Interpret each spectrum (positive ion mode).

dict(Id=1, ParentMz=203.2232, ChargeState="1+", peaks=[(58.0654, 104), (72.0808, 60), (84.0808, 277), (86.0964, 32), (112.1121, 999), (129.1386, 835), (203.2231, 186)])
C10H26N4, seen as [M+H]+. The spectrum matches Spermine, NCCCNCCCCNCCCN (MSI level 2). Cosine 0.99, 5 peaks. Elutes at 2.1 min.
Peak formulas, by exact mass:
  203.2231 C10H27N4+ (precursor)
  129.1386 C7H17N2+ from *CCCCNCCCN
  84.0808 C5H10N+
  72.0808 C4H10N+
  58.0654 C3H8N+

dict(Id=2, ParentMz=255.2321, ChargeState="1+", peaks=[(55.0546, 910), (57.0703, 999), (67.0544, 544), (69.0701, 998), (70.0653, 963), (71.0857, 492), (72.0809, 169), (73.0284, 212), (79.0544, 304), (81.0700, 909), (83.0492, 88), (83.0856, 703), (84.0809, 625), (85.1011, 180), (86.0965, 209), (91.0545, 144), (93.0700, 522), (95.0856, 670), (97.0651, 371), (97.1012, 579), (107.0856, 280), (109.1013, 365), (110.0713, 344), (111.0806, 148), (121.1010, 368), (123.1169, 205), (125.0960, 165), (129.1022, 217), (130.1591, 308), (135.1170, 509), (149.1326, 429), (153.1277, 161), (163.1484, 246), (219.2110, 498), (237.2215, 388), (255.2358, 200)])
Putatively 16-hydroxypalmitic acid (C16H32O3, [M+H-H2O]+): O=C(O)CCCCCCCCCCCCCCCO The spectrum does not place double bonds or branches. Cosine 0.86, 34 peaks. Elutes at 2.2 min.
Peak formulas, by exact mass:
  237.2215 C16H29O+ loss of H2O
  219.2110 C16H27+ loss of 2 H2O
  153.1277 C10H17O+
  135.1170 C10H15+
  125.0960 C8H13O+
  123.1169 C9H15+
  121.1010 C9H13+
  111.0806 C7H11O+
  109.1013 C8H13+
  107.0856 C8H11+
  97.1012 C7H13+
  97.0651 C6H9O+
  95.0856 C7H11+
  93.0700 C7H9+
  91.0545 C7H7+
  85.1011 C6H13+
  83.0856 C6H11+
  83.0492 C5H7O+
  81.0700 C6H9+
  79.0544 C6H7+
  71.0857 C5H11+
  69.0701 C5H9+
  67.0544 C5H7+
  57.0703 C4H9+
  55.0546 C4H7+

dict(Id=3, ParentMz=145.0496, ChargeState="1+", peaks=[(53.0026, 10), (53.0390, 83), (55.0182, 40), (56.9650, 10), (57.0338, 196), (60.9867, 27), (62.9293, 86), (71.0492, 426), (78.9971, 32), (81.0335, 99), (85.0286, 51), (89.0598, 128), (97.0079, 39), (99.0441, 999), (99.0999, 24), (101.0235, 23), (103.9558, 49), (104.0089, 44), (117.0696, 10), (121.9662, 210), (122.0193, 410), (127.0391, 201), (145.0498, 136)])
Composition C6H9O4+; not identified further. Elutes at 2.2 min.
Peak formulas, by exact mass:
  145.0498 C6H9O4+ (precursor)
  127.0391 C6H7O3+ loss of H2O
  99.0441 C5H7O2+ loss of CH2O2
  89.0598 C4H9O2+ loss of C2O2
  85.0286 C4H5O2+ loss of C2H4O2
  81.0335 C5H5O+ loss of CH2O2 + H2O
  71.0492 C4H7O+ loss of C2H2O3
  57.0338 C3H5O+ loss of C3H4O3
  55.0182 C3H3O+ loss of C3H6O3
  53.0390 C4H5+ loss of C2H4O4

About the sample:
Organism: Mus musculus
Mass spectrometer: Q Exactive
Preparation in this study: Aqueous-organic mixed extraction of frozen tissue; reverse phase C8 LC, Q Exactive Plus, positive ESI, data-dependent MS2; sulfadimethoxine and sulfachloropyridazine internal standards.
This injection: setting: 2.5 cm from anus; time: 12 days post infection; health: Chagas disease; treatment: Trypanosoma cruzi infection; material: large intestine tissue; method: reverse phase C8, positive ESI, Q Exactive Plus, ddMS2
Study: Mice GIMap Large-Intestine Positive
MassIVE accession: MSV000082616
